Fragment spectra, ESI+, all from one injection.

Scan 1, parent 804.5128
{165.1376, 54} (C10H17N2+) | {166.1208, 86} | {184.1351, 96} | {194.1162, 166} | {211.1477, 45} (C16H19+) | {212.1288, 122} (C11H18NO3+) | {220.1705, 54} (C14H22NO+) | {227.0291, 35} | {228.1598, 525} (C12H22NO3+) | {242.1763, 42} (C13H24NO3+) |
{245.1823, 35} | {297.2176, 907} (C16H29N2O3+) | {298.2192, 178} | {300.2266, 34} | {311.2327, 63} (C17H31N2O3+) | {325.2116, 474} (C17H29N2O4+) | {326.2145, 149} | {327.2133, 51} | {438.2942, 376} | {439.2979, 209} |
{440.3069, 58} | {804.5093, 1000} (C42H70N5O10+ precursor)
Interpretation: C42H70N5O10+; most likely C42H69N5O10 as [M+H]+. No structure assigned. Class: Peptidomimetics. Retention time: 6.5 min.
Possible structures for C42H69N5O10 [M+H]+ (probability): Viequeamide a, C#CCCCC1OC(=O)C(C(C)O)N=C(O)C(C(C)C)N(C)C(=O)C2CCCN2C(=O)C(C(C)CC)OC(=O)C(C(C)C)N(C)C(=O)C(C(C)C)N=C(O)C1(C)C 0.44 | C#CCCCC1OC(=O)C(CC)NC(=O)C(C(C)C)N(C)C(=O)C2CCCN2C(=O)C(C(C)CC)OC(=O)C(C(C)C)N(C)C(=O)C(C(C)C)NC(=O)C1(C)CO (in silico) 0.05 | none of these 0.51

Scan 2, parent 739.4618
{234.1104, 96} (C11H17NNaO3+) | {234.1534, 30} | {288.1618, 41} (C20H20N2+•) | {397.2460, 39} | {612.3630, 58} | {613.3536, 32} | {626.3790, 335} | {627.3794, 197} | {739.4610, 1000} (C39H64N4NaO8+ precursor)
Interpretation: C39H64N4NaO8+; most likely C39H64N4O8 as [M+Na]+. No structure assigned. Class: Peptidomimetics. Retention time: 6.9 min.
Possible structures for C39H64N4O8 [M+Na]+ (probability): Veraguamide E, C#CCCCC1OC(=O)C(C(C)C)N(C)C(=O)C2CCCN2C(=O)C(C(C)CC)OC(=O)C(C(C)CC)N(C)C(=O)C(C(C)CC)NC(=O)C1C 0.19 | C#CCCCCC1OC(=O)C(C(C)C)N(C)C(=O)C2CCCN2C(=O)C(C(C)CC)OC(=O)C(C(C)CC)N(C)C(=O)C(C(C)C)NC(=O)C1C (in silico) 0.04 | C#CCCCCC1OC(=O)C(C(C)CC)N(C)C(=O)C2CCCN2C(=O)C(C(C)CC)OC(=O)C(C(C)C)N(C)C(=O)C(C(C)C)NC(=O)C1C (in silico) 0.03 | none of these 0.74

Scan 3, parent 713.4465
{146.1089, 38} | {154.0856, 23} (C8H12NO2+) | {234.1063, 73} (C6H17N3NaO5+) | {276.1555, 96} | {347.1918, 42} | {503.3118, 47} | {600.3617, 462} | {601.3660, 110} | {602.3656, 90} | {613.3884, 31} (C35H53N2O7+ (loss of C2H9N2NaO)) |
{693.4752, 22} | {713.4462, 1000} (C37H62N4NaO8+ precursor)
Interpretation: C37H62N4NaO8+; most likely C37H62N4O8 as [M+Na]+. No structure assigned. Class: Peptidomimetics. Retention time: 6.7 min.
Possible structures for C37H62N4O8 [M+Na]+ (probability): Veraguamide G, C=CCCCC1OC(=O)C(C(C)C)N(C)C(=O)C2CCCN2C(=O)C(C(C)CC)OC(=O)C(C(C)C)N(C)C(=O)C(C(C)C)N=C(O)C1C 0.32 | C=CCCCCC1OC(=O)C(C(C)C)N(C)C(=O)C2CCCN2C(=O)C(C(C)CC)OC(=O)C(C(C)C)NC(=O)C(C(C)C)NC(=O)C1C (in silico) 0.05 | none of these 0.63

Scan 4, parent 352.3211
{95.0871, 63} | {97.0622, 36} | {109.1004, 105} (C8H13+) | {119.0833, 30} | {133.1014, 35} (C10H13+) | {137.1315, 42} (C10H17+) | {149.1313, 49} (C11H17+) | {159.1146, 37} | {163.1458, 30} | {169.1580, 33} |
{187.1475, 39} | {195.1734, 33} | {201.1606, 32} | {223.1674, 36} | {237.1813, 51} | {289.2872, 32} | {307.2994, 37} | {317.2844, 89} | {335.2951, 1000} (C22H39O2+ (loss of NH3)) | {336.2968, 164} |
{337.3005, 49} | {352.3211, 426} (C22H42NO2+ precursor)
Interpretation: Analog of FA 18:2 amide of putrescine; mass difference +0.9840, +O -HN. That gives C22H41NO2 ([M+H]+). The scaffold is a hypothesis. Retention time: 7.6 min.

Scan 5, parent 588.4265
{115.0751, 217} (C6H11O2+) | {127.0742, 156} (C7H11O2+) | {129.0909, 260} (C7H13O2+) | {147.0812, 112} (C10H11O+) | {151.1487, 130} (C11H19+) | {159.0801, 194} (C11H11O+) | {171.0805, 97} (C12H11O+) | {173.1327, 110} (C13H17+) | {213.1272, 129} (C15H17O+) | {229.1948, 248} (C17H25+) |
{239.1418, 101} (C17H19O+) | {257.1527, 113} (C17H21O2+) | {261.2219, 100} (C18H29O+) | {275.1634, 228} (C17H23O3+) | {279.2330, 1000} (C18H31O2+) | {280.2360, 175} | {297.2419, 447} (C18H33O3+) | {319.2260, 192} (C20H31O3+) | {387.2881, 115} (C25H39O3+) | {405.3002, 303} (C25H41O4+ (loss of C10H17NO2)) |
{571.3997, 442} (C35H55O6+ (loss of NH3)) | {572.4030, 168}
Interpretation: C35H58NO6+; most likely C35H54O6 as [M+NH4]+. No structure assigned. Retention time: 6.5 min.

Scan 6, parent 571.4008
{115.0754, 541} (C6H11O2+) | {127.0756, 148} (C7H11O2+) | {129.0909, 397} (C7H13O2+) | {135.1151, 98} | {147.0804, 130} (C10H11O+) | {151.1488, 126} (C11H19+) | {159.0805, 281} (C11H11O+) | {159.1171, 126} (C12H15+) | {171.0800, 195} (C12H11O+) | {213.1271, 198} (C15H17O+) |
{227.1628, 120} (C13H23O3+) | {229.1952, 276} (C17H25+) | {233.1905, 106} (C16H25O+) | {257.1557, 129} | {259.2047, 109} (C18H27O+) | {261.2201, 221} (C18H29O+) | {275.1643, 106} (C17H23O3+) | {279.2319, 1000} (C18H31O2+) | {280.2367, 161} | {297.2424, 310} (C18H33O3+) |
{387.2885, 129} (C25H39O3+ (loss of C10H16O3)) | {405.2979, 163} (C25H41O4+ (loss of C10H14O2))
Interpretation: Ion formula probably C35H55O6+. Possibly an in-source product of scan 5. Retention time: 6.5 min.

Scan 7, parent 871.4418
{107.0485, 93} (C7H7O+) | {135.0804, 1000} (C9H11O+) | {136.0840, 88} | {173.0999, 60} | {209.1162, 255} (C12H17O3+) | {210.1217, 56} | {325.1805, 117} (C21H25O3+) | {326.1809, 85} | {419.2216, 138} (C27H31O4+) | {493.2551, 348} |
{494.2543, 83} | {495.2641, 40} | {703.3678, 120} | {704.3687, 84} | {777.4021, 68} (C48H57O9+ (loss of C6H6O)) | {778.4131, 43}
Interpretation: C54H63O10+; most likely C54H62O10 as [M+H]+. No structure assigned. Class: Benzene and substituted derivatives. Retention time: 7.0 min.
Possible structures for C54H62O10 [M+H]+ (probability): CC(C)(c1ccc(O)cc1)c1ccc(OCC(O)COc2ccc(C(C)(C)c3ccc(OCC(O)COc4ccc(C(C)(C)c5ccc(OCC(O)CO)cc5)cc4)cc3)cc2)cc1 (in silico) 0.19 | none of these 0.81

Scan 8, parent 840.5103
{288.1556, 12} | {339.2309, 6} | {386.2419, 7} | {415.2563, 9} | {448.2430, 9} | {452.3116, 7} | {626.3743, 7} | {702.4058, 6} | {703.4090, 7} | {718.3989, 15} |
{719.4046, 8} | {721.4507, 47} | {722.4539, 23} | {778.5099, 21} (C42H69N5NaO7+ (loss of CH2O3)) | {779.5062, 13} | {796.4861, 15} | {819.5288, 12} | {820.5368, 9} | {821.5391, 6} | {822.4990, 15} (C43H69N5NaO9+ (loss of H2O)) |
{823.5018, 8} (C43H70N5NaO9+•) | {840.5110, 1000} (C43H71N5NaO10+ precursor)
Interpretation: C43H71N5NaO10+; most likely C43H71N5O10 as [M+Na]+. No structure assigned. Retention time: 7.0 min.

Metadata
Sample origin: Cyanobacteria
Acquired on: maXis
Data set: Cyanobacteria Plate 32 33 34
